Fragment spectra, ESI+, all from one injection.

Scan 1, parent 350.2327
* 93.070 -> 12 "C7H9+"
* 95.086 -> 18 "C7H11+"
* 107.086 -> 16 "C8H11+"
* 119.086 -> 20 "C9H11+"
* 121.101 -> 11 "C9H13+"
* 133.101 -> 23 "C10H13+"
* 145.102 -> 11 "C11H13+"
* 157.101 -> 11 "C12H13+"
* 171.117 -> 22 "C13H15+"
* 255.176 -> 11 "C18H23O+ loss of C2H9NO3"
* 269.155 -> 12
* 269.189 -> 13
* 273.185 -> 19 "C18H25O2+ loss of C2H7NO2"
* 283.169 -> 18 "C19H23O2+ loss of CH9NO2"
* 287.165 -> 26 "C18H23O3+ loss of C2H9NO"
* 287.201 -> 16 "C19H27O2+ loss of CH5NO2"
* 297.185 -> 27 "C20H25O2+ loss of 2 H2O + NH3"
* 301.180 -> 39 "C19H25O3+ loss of CH7NO"
* 315.159 -> 26
* 315.196 -> 46 "C20H27O3+ loss of H2O + NH3"
* 333.170 -> 56
* 333.207 -> 100 "C20H29O4+ loss of NH3"
Result: Likely formula C20H28O4 ([M+NH4]+, ion C20H32NO4+). Observed at 9.2 min.

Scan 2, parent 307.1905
* 81.070 -> 41 "C6H9+"
* 93.070 -> 36 "C7H9+"
* 95.086 -> 63 "C7H11+"
* 107.086 -> 48 "C8H11+"
* 109.065 -> 41 "C7H9O+"
* 109.101 -> 44 "C8H13+"
* 115.112 -> 33
* 117.091 -> 33
* 119.086 -> 45 "C9H11+"
* 121.101 -> 47 "C9H13+"
* 123.081 -> 43 "C8H11O+"
* 133.101 -> 37 "C10H13+"
* 145.101 -> 40 "C11H13+"
* 159.117 -> 46 "C12H15+"
* 173.154 -> 49
* 187.112 -> 34 "C13H15O+"
* 247.132 -> 33 "C15H19O3+ loss of C3H8O"
* 247.169 -> 33 "C16H23O2+ loss of C2H4O2"
* 261.185 -> 43 "C17H25O2+ loss of CH2O2"
* 271.170 -> 50 "C18H23O2+ loss of 2 H2O"
* 289.180 -> 94 "C18H25O3+ loss of H2O"
* 307.190 -> 100 "C18H27O4+ (precursor)"
Result: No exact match. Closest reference: parthenolide, C=C1C(=O)OC2C1CCC(C)=CCCC1(C)OC21 ([M+H]+ 249.1485), shifted by +58.0419 (+C3H6O). (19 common, 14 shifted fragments) Formula C18H26O4, [M+H]+. Treat the relationship as a lead only. Observed at 9.2 min.

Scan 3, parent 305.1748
* 93.070 -> 30 "C7H9+"
* 95.086 -> 32 "C7H11+"
* 107.086 -> 30 "C8H11+"
* 109.065 -> 28 "C7H9O+"
* 109.101 -> 26 "C8H13+"
* 119.086 -> 31 "C9H11+"
* 121.101 -> 31 "C9H13+"
* 145.101 -> 32 "C11H13+"
* 157.101 -> 28 "C12H13+"
* 159.117 -> 26 "C12H15+"
* 161.096 -> 24 "C11H13O+"
* 171.117 -> 30 "C13H15+"
* 173.133 -> 28 "C13H17+"
* 185.132 -> 27 "C14H17+"
* 213.128 -> 24 "C15H17O+ loss of C3H8O3"
* 227.143 -> 25 "C16H19O+ loss of C2H6O3"
* 245.154 -> 31 "C16H21O2+ loss of C2H4O2"
* 259.170 -> 36 "C17H23O2+ loss of CH2O2"
* 269.154 -> 24 "C18H21O2+ loss of 2 H2O"
* 287.164 -> 70 "C18H23O3+ loss of H2O"
* 287.201 -> 32
* 305.175 -> 100 "C18H25O4+ (precursor)"
Result: Composition C18H25O4+; not identified further. Observed at 9.2 min.

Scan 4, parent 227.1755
* 83.086 -> 4
* 100.112 -> 100 "C6H14N+"
* 209.165 -> 33 "C12H21N2O+ loss of H2O"
* 227.176 -> 52 "C12H23N2O2+ (precursor)"
Result: Composition C12H23N2O2+; not identified further. Observed at 9.3 min.

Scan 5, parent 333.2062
* 81.070 -> 37 "C6H9+"
* 93.070 -> 29 "C7H9+"
* 95.049 -> 24 "C6H7O+"
* 95.086 -> 43 "C7H11+"
* 105.070 -> 26 "C8H9+"
* 107.086 -> 47 "C8H11+"
* 109.101 -> 36 "C8H13+"
* 119.086 -> 37 "C9H11+"
* 121.101 -> 31 "C9H13+"
* 123.081 -> 24 "C8H11O+"
* 133.101 -> 27 "C10H13+"
* 135.080 -> 25 "C9H11O+"
* 145.101 -> 36 "C11H13+"
* 157.101 -> 33 "C12H13+"
* 159.117 -> 32 "C12H15+"
* 161.096 -> 28 "C11H13O+"
* 171.117 -> 25 "C13H15+"
* 175.112 -> 25 "C12H15O+"
* 287.201 -> 28 "C19H27O2+ loss of CH2O2"
* 297.185 -> 33 "C20H25O2+ loss of 2 H2O"
* 315.196 -> 62 "C20H27O3+ loss of H2O"
* 333.206 -> 100 "C20H29O4+ (precursor)"
Result: Composition C20H29O4+; not identified further. Observed at 9.3 min.

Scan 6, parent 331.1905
* 81.070 -> 23 "C6H9+"
* 93.070 -> 20 "C7H9+"
* 95.086 -> 24 "C7H11+"
* 105.070 -> 17 "C8H9+"
* 107.086 -> 24 "C8H11+"
* 109.065 -> 15 "C7H9O+"
* 119.086 -> 23 "C9H11+"
* 121.101 -> 19 "C9H13+"
* 133.101 -> 20 "C10H13+"
* 135.080 -> 18 "C9H11O+"
* 157.101 -> 17 "C12H13+"
* 159.117 -> 16 "C12H15+"
* 161.096 -> 16 "C11H13O+"
* 171.117 -> 20 "C13H15+"
* 183.117 -> 16 "C14H15+"
* 197.133 -> 16 "C15H17+"
* 267.174 -> 15 "C19H23O+ loss of CH2O2 + H2O"
* 271.170 -> 23 "C18H23O2+ loss of C2H4O2"
* 285.185 -> 24 "C19H25O2+ loss of CH2O2"
* 295.169 -> 22 "C20H23O2+ loss of 2 H2O"
* 313.180 -> 46 "C20H25O3+ loss of H2O"
* 331.190 -> 100 "C20H27O4+ (precursor)"
Result: Composition C20H27O4+; not identified further. Observed at 9.3 min.

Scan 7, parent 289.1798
* 81.070 -> 21 "C6H9+"
* 95.086 -> 20 "C7H11+"
* 107.086 -> 19 "C8H11+"
* 109.065 -> 29
* 109.101 -> 19 "C8H13+"
* 119.086 -> 26 "C9H11+"
* 121.101 -> 20 "C9H13+"
* 145.101 -> 20 "C11H13+"
* 151.076 -> 19
* 159.117 -> 20 "C12H15+"
* 161.096 -> 19 "C11H13O+"
* 171.117 -> 20 "C13H15+"
* 173.096 -> 18 "C12H13O+"
* 187.112 -> 22
* 211.148 -> 19 "C16H19+ loss of C2H6O3"
* 215.107 -> 19
* 229.122 -> 19
* 229.159 -> 22 "C16H21O+ loss of C2H4O2"
* 243.175 -> 18 "C17H23O+ loss of CH2O2"
* 271.134 -> 22
* 271.170 -> 61 "C18H23O2+ loss of H2O"
* 289.180 -> 100 "C18H25O3+ (precursor)"
Result: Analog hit: 3,8,12,16-tetramethyl-7,18-dioxatricyclo[13.3.0.06,8]octadeca-2,11,15-trien-17-one | CC1=CCCC2(C)OC2CCC(C)=CC2OC(=O)C(C)=C2CC1 | [M+H]+ | delta -28.0313 | -C2H4. 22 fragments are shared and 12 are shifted. Likely C18H24O3, observed as [M+H]+. The scaffold is a hypothesis. Observed at 9.3 min.

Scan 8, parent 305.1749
* 95.086 -> 24 "C7H11+"
* 101.060 -> 100 "C5H9O2+"
* 107.086 -> 32 "C8H11+"
* 109.065 -> 30 "C7H9O+"
* 109.101 -> 23 "C8H13+"
* 119.086 -> 22 "C9H11+"
* 133.101 -> 23 "C10H13+"
* 157.101 -> 33 "C12H13+"
* 159.117 -> 25 "C12H15+"
* 171.117 -> 25 "C13H15+"
* 185.096 -> 21 "C13H13O+"
* 185.132 -> 23 "C14H17+"
* 213.128 -> 21 "C15H17O+ loss of C3H8O3"
* 217.159 -> 28 "C15H21O+ loss of C3H4O3"
* 227.143 -> 32 "C16H19O+ loss of C2H6O3"
* 241.159 -> 22 "C17H21O+ loss of CH2O2 + H2O"
* 245.154 -> 24 "C16H21O2+ loss of C2H4O2"
* 259.170 -> 24 "C17H23O2+ loss of CH2O2"
* 269.190 -> 62
* 287.165 -> 45 "C18H23O3+ loss of H2O"
* 287.201 -> 45
* 305.175 -> 92 "C18H25O4+ (precursor)"
Result: Composition C18H25O4+; not identified further. Observed at 9.3 min.

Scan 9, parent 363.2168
* 81.070 -> 44 "C6H9+"
* 93.070 -> 35 "C7H9+"
* 95.086 -> 54 "C7H11+"
* 97.065 -> 40 "C6H9O+"
* 105.070 -> 40 "C8H9+"
* 107.086 -> 56 "C8H11+"
* 109.065 -> 46 "C7H9O+"
* 109.101 -> 45 "C8H13+"
* 119.086 -> 55 "C9H11+"
* 121.101 -> 39 "C9H13+"
* 123.080 -> 37 "C8H11O+"
* 133.101 -> 36 "C10H13+"
* 135.081 -> 37 "C9H11O+"
* 137.096 -> 34 "C9H13O+"
* 145.101 -> 36 "C11H13+"
* 147.117 -> 33 "C11H15+"
* 157.101 -> 33 "C12H13+"
* 159.117 -> 42 "C12H15+"
* 171.117 -> 37 "C13H15+"
* 327.196 -> 42 "C21H27O3+ loss of 2 H2O"
* 345.206 -> 55 "C21H29O4+ loss of H2O"
* 363.216 -> 100 "C21H31O5+ (precursor)"
Result: Likely formula C21H30O5 ([M+H]+, ion C21H31O5+). Observed at 9.3 min.

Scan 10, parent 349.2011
* 81.070 -> 47 "C6H9+"
* 93.070 -> 36 "C7H9+"
* 95.086 -> 50 "C7H11+"
* 107.086 -> 52 "C8H11+"
* 109.065 -> 49 "C7H9O+"
* 109.101 -> 54 "C8H13+"
* 119.086 -> 41 "C9H11+"
* 121.101 -> 42 "C9H13+"
* 123.080 -> 43 "C8H11O+"
* 133.101 -> 52 "C10H13+"
* 145.101 -> 49 "C11H13+"
* 147.117 -> 35 "C11H15+"
* 153.055 -> 42 "C8H9O3+"
* 159.117 -> 35 "C12H15+"
* 171.117 -> 38 "C13H15+"
* 271.170 -> 37 "C18H23O2+ loss of C2H6O3"
* 285.185 -> 38 "C19H25O2+ loss of CH2O2 + H2O"
* 289.180 -> 35 "C18H25O3+ loss of C2H4O2"
* 313.180 -> 37 "C20H25O3+ loss of 2 H2O"
* 331.190 -> 65 "C20H27O4+ loss of H2O"
* 332.193 -> 46
* 349.201 -> 100 "C20H29O5+ (precursor)"
Result: Composition C20H29O5+; not identified further. Observed at 9.4 min.

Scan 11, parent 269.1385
* 93.070 -> 3
* 121.101 -> 53 "C9H13+"
* 131.086 -> 4
* 149.096 -> 100 "C10H13O+"
* 177.091 -> 49 "C11H13O2+ loss of C3H8O3"
* 181.122 -> 10 "C11H17O2+ loss of C3H4O3"
* 191.107 -> 10 "C12H15O2+ loss of C2H6O3"
* 209.117 -> 39 "C12H17O3+ loss of C2H4O2"
* 237.112 -> 9 "C13H17O4+ loss of CH4O"
* 241.143 -> 8 "C13H21O4+ loss of CO"
Result: Composition C14H21O5+; not identified further. Observed at 9.4 min.

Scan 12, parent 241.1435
* 81.070 -> 7 "C6H9+"
* 93.070 -> 10 "C7H9+"
* 95.086 -> 12 "C7H11+"
* 99.044 -> 5 "C5H7O2+"
* 107.086 -> 8 "C8H11+"
* 109.065 -> 6 "C7H9O+"
* 109.101 -> 8 "C8H13+"
* 121.101 -> 71 "C9H13+"
* 123.117 -> 5 "C9H15+"
* 131.085 -> 5 "C10H11+"
* 133.102 -> 4
* 135.117 -> 6 "C10H15+"
* 149.096 -> 100 "C10H13O+ loss of C3H8O3"
* 149.133 -> 4 "C11H17+ loss of C2H4O4"
* 153.055 -> 4 "C8H9O3+ loss of C5H12O"
* 177.091 -> 24 "C11H13O2+ loss of C2H8O2"
* 181.122 -> 14 "C11H17O2+ loss of C2H4O2"
* 191.107 -> 7 "C12H15O2+ loss of CH6O2"
* 191.179 -> 8
* 209.060 -> 18
* 209.117 -> 31 "C12H17O3+ loss of CH4O"
* 223.168 -> 7
Result: Likely formula C13H20O4 ([M+H]+, ion C13H21O4+). Observed at 9.4 min.

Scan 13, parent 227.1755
* 83.086 -> 4 "C6H11+"
* 100.112 -> 100 "C6H14N+"
* 107.086 -> 2
* 209.165 -> 33 "C12H21N2O+ loss of H2O"
* 210.185 -> 18
* 227.176 -> 52 "C12H23N2O2+ (precursor)"
Result: Composition C12H23N2O2+; not identified further. Observed at 9.4 min.

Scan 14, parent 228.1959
* 81.070 -> 42 "C6H9+"
* 83.086 -> 32 "C6H11+"
* 93.070 -> 13 "C7H9+"
* 95.085 -> 100 "C7H11+"
* 97.065 -> 8 "C6H9O+"
* 97.101 -> 27 "C7H13+"
* 105.070 -> 7 "C8H9+"
* 107.085 -> 8 "C8H11+"
* 109.101 -> 64 "C8H13+"
* 111.080 -> 11 "C7H11O+"
* 119.085 -> 18 "C9H11+"
* 123.117 -> 8 "C9H15+"
* 133.101 -> 22 "C10H13+ loss of C3H13NO2"
* 135.117 -> 6 "C10H15+ loss of C3H11NO2"
* 137.096 -> 8
* 147.117 -> 12 "C11H15+ loss of C2H11NO2"
* 149.132 -> 7 "C11H17+ loss of C2H9NO2"
* 151.148 -> 10 "C11H19+ loss of C2H7NO2"
* 175.148 -> 60 "C13H19+ loss of 2 H2O + NH3"
* 193.159 -> 25 "C13H21O+ loss of H2O + NH3"
* 211.169 -> 8 "C13H23O2+ loss of NH3"
* 228.196 -> 10 "C13H26NO2+ (precursor)"
Result: Composition C13H26NO2+; not identified further. Class: Fatty Acyls. Observed at 9.4 min.

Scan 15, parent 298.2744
* 81.070 -> 87 "C6H9+"
* 83.086 -> 82 "C6H11+"
* 93.070 -> 43 "C7H9+"
* 95.086 -> 100 "C7H11+"
* 97.101 -> 81 "C7H13+"
* 107.086 -> 50 "C8H11+"
* 109.101 -> 71 "C8H13+"
* 119.085 -> 47 "C9H11+"
* 121.101 -> 85 "C9H13+"
* 133.101 -> 59 "C10H13+"
* 135.117 -> 41 "C10H15+"
* 147.117 -> 61 "C11H15+"
* 161.132 -> 53 "C12H17+"
* 189.128 -> 57
* 231.139 -> 49
* 245.227 -> 54 "C18H29+ loss of 2 H2O + NH3"
* 249.149 -> 60
* 263.163 -> 59
* 263.200 -> 90
* 263.236 -> 43
* 280.263 -> 42
* 281.174 -> 67
Result: Composition C18H36NO2+; not identified further. Observed at 9.5 min.

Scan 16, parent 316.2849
* 81.070 -> 94 "C6H9+"
* 83.086 -> 68 "C6H11+"
* 93.070 -> 30 "C7H9+"
* 95.086 -> 100 "C7H11+"
* 97.101 -> 65 "C7H13+"
* 107.086 -> 39 "C8H11+"
* 109.101 -> 67 "C8H13+"
* 111.117 -> 28 "C8H15+"
* 119.086 -> 34 "C9H11+"
* 121.101 -> 38 "C9H13+"
* 123.117 -> 46 "C9H15+"
* 133.101 -> 37 "C10H13+"
* 135.117 -> 26 "C10H15+"
* 147.117 -> 34 "C11H15+"
* 161.133 -> 32 "C12H17+"
* 175.075 -> 28
* 175.148 -> 26
* 245.227 -> 67 "C18H29+ loss of H9NO3"
* 263.237 -> 73 "C18H31O+ loss of 2 H2O + NH3"
* 280.264 -> 42 "C18H34NO+ loss of 2 H2O"
* 281.175 -> 33
* 298.278 -> 26
Result: Composition C18H38NO3+; not identified further. Observed at 9.5 min.

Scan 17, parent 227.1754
* 83.086 -> 4
* 100.112 -> 100 "C6H14N+"
* 209.165 -> 33 "C12H21N2O+ loss of H2O"
* 227.176 -> 50 "C12H23N2O2+ (precursor)"
Result: Composition C12H23N2O2+; not identified further. Observed at 9.5 min.

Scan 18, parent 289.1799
* 81.070 -> 20 "C6H9+"
* 95.086 -> 22 "C7H11+"
* 107.086 -> 20 "C8H11+"
* 109.065 -> 27 "C7H9O+"
* 119.086 -> 24 "C9H11+"
* 133.101 -> 22 "C10H13+"
* 145.101 -> 25 "C11H13+"
* 157.101 -> 21 "C12H13+"
* 159.117 -> 24 "C12H15+"
* 161.096 -> 27 "C11H13O+"
* 171.117 -> 63 "C13H15+"
* 173.096 -> 22 "C12H13O+"
* 183.117 -> 23 "C14H15+"
* 187.112 -> 21 "C13H15O+"
* 189.128 -> 24 "C13H17O+"
* 211.149 -> 21 "C16H19+ loss of C2H6O3"
* 215.107 -> 24 "C14H15O2+ loss of C4H10O"
* 229.123 -> 24 "C15H17O2+ loss of C3H8O"
* 229.159 -> 42 "C16H21O+ loss of C2H4O2"
* 243.175 -> 25 "C17H23O+ loss of CH2O2"
* 271.170 -> 67 "C18H23O2+ loss of H2O"
* 289.180 -> 100 "C18H25O3+ (precursor)"
Result: Composition C18H25O3+; not identified further. Observed at 9.5 min.

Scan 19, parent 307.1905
* 81.070 -> 46 "C6H9+"
* 93.070 -> 37 "C7H9+"
* 95.086 -> 45 "C7H11+"
* 105.070 -> 38 "C8H9+"
* 107.086 -> 49 "C8H11+"
* 109.065 -> 52 "C7H9O+"
* 109.101 -> 47 "C8H13+"
* 119.086 -> 51 "C9H11+"
* 121.101 -> 45 "C9H13+"
* 123.081 -> 46 "C8H11O+"
* 133.101 -> 49 "C10H13+"
* 145.101 -> 45 "C11H13+"
* 159.117 -> 43 "C12H15+"
* 171.117 -> 35 "C13H15+"
* 173.133 -> 37 "C13H17+"
* 187.112 -> 36 "C13H15O+"
* 229.159 -> 41 "C16H21O+ loss of C2H6O3"
* 261.185 -> 36 "C17H25O2+ loss of CH2O2"
* 271.169 -> 40 "C18H23O2+ loss of 2 H2O"
* 272.172 -> 36
* 289.180 -> 79 "C18H25O3+ loss of H2O"
* 307.190 -> 100 "C18H27O4+ (precursor)"
Result: Composition C18H27O4+; not identified further. Observed at 9.5 min.

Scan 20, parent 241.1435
* 81.070 -> 12 "C6H9+"
* 93.070 -> 13 "C7H9+"
* 95.086 -> 19 "C7H11+"
* 105.070 -> 6 "C8H9+"
* 107.086 -> 54 "C8H11+"
* 109.101 -> 15 "C8H13+"
* 119.086 -> 6 "C9H11+"
* 121.101 -> 100 "C9H13+"
* 123.080 -> 10 "C8H11O+"
* 123.117 -> 6 "C9H15+"
* 135.081 -> 36 "C9H11O+"
* 135.117 -> 10 "C10H15+"
* 149.096 -> 94 "C10H13O+ loss of C3H8O3"
* 163.076 -> 26 "C10H11O2+ loss of C3H10O2"
* 177.091 -> 20 "C11H13O2+ loss of C2H8O2"
* 181.122 -> 46 "C11H17O2+ loss of C2H4O2"
* 191.107 -> 9 "C12H15O2+ loss of CH6O2"
* 191.180 -> 13
* 199.111 -> 8
* 209.117 -> 33 "C12H17O3+ loss of CH4O"
* 223.112 -> 10
* 223.168 -> 8
Result: Composition C13H21O4+; not identified further. Observed at 9.6 min.

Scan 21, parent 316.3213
* 81.070 -> 45 "C6H9+"
* 83.086 -> 32 "C6H11+"
* 85.101 -> 11 "C6H13+"
* 88.076 -> 11
* 95.086 -> 45 "C7H11+"
* 97.101 -> 31 "C7H13+"
* 106.086 -> 23
* 107.086 -> 12 "C8H11+"
* 109.101 -> 30 "C8H13+"
* 111.117 -> 13 "C8H15+"
* 119.086 -> 10
* 121.101 -> 12 "C9H13+"
* 123.117 -> 18 "C9H15+"
* 133.101 -> 16
* 141.127 -> 11 "C9H17O+"
* 147.117 -> 12
* 155.143 -> 12 "C10H19O+"
* 161.133 -> 12
* 245.227 -> 25
* 263.237 -> 21
* 299.258 -> 12
* 316.321 -> 100 "C19H42NO2+ (precursor)"
Result: Composition C19H42NO2+; not identified further. Observed at 9.6 min.

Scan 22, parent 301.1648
* 81.070 -> 11 "C6H9+"
* 93.070 -> 11 "C7H9+"
* 95.085 -> 13 "C7H11+"
* 107.086 -> 29 "C8H11+"
* 109.101 -> 11 "C8H13+"
* 113.060 -> 30 "C6H9O2+"
* 121.101 -> 48 "C9H13+"
* 131.085 -> 10 "C10H11+"
* 133.101 -> 10 "C10H13+"
* 135.080 -> 26 "C9H11O+"
* 145.101 -> 10 "C11H13+"
* 149.096 -> 100 "C10H13O+"
* 163.075 -> 26 "C10H11O2+"
* 177.091 -> 82
* 181.122 -> 29 "C11H17O2+"
* 191.107 -> 21 "C12H15O2+"
* 209.117 -> 68 "C12H17O3+ loss of C3H8O3"
* 237.112 -> 32 "C13H17O4+ loss of C2H8O2"
* 241.141 -> 18
* 255.174 -> 11
* 269.137 -> 11
* 283.169 -> 22
Result: Likely formula C15H24O6 ([M+H]+, ion C15H25O6+). Observed at 9.6 min.

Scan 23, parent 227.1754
* 83.086 -> 4 "C6H11+"
* 100.112 -> 100 "C6H14N+"
* 209.165 -> 33 "C12H21N2O+ loss of H2O"
* 227.176 -> 50 "C12H23N2O2+ (precursor)"
Result: Composition C12H23N2O2+; not identified further. Observed at 9.6 min.

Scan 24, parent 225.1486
* 81.070 -> 8 "C6H9+"
* 95.086 -> 7 "C7H11+"
* 99.044 -> 15 "C5H7O2+"
* 105.070 -> 7 "C8H9+"
* 107.086 -> 25 "C8H11+"
* 109.028 -> 6 "C6H5O2+"
* 109.065 -> 8 "C7H9O+"
* 109.101 -> 9 "C8H13+"
* 119.086 -> 14 "C9H11+"
* 121.101 -> 16 "C9H13+"
* 123.080 -> 24 "C8H11O+"
* 123.117 -> 6 "C9H15+"
* 125.096 -> 16 "C8H13O+"
* 137.096 -> 8 "C9H13O+ loss of C4H8O2"
* 147.117 -> 22 "C11H15+ loss of C2H6O3"
* 149.096 -> 14 "C10H13O+ loss of C3H8O2"
* 149.133 -> 7 "C11H17+ loss of C2H4O3"
* 163.112 -> 12 "C11H15O+ loss of C2H6O2"
* 165.128 -> 21 "C11H17O+ loss of C2H4O2"
* 189.127 -> 14 "C13H17O+ loss of 2 H2O"
* 207.138 -> 100 "C13H19O2+ loss of H2O"
* 225.147 -> 20 "C13H21O3+ (precursor)"
Result: Likely formula C13H20O3 ([M+H]+, ion C13H21O3+). Observed at 9.6 min.

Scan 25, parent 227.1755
* 83.086 -> 5 "C6H11+"
* 100.112 -> 100 "C6H14N+"
* 209.165 -> 33 "C12H21N2O+ loss of H2O"
* 227.176 -> 52 "C12H23N2O2+ (precursor)"
Result: Composition C12H23N2O2+; not identified further. Observed at 9.7 min.

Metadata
Source given for the study: environmental samples
Acquired on: Q Exactive
Study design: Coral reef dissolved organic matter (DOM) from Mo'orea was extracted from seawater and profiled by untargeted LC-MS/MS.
Method: Q Exactive LC-MS/MS, PPL extract
Setting: coral reef, Mo'orea
Material: seawater DOM (PPL extract)
Project: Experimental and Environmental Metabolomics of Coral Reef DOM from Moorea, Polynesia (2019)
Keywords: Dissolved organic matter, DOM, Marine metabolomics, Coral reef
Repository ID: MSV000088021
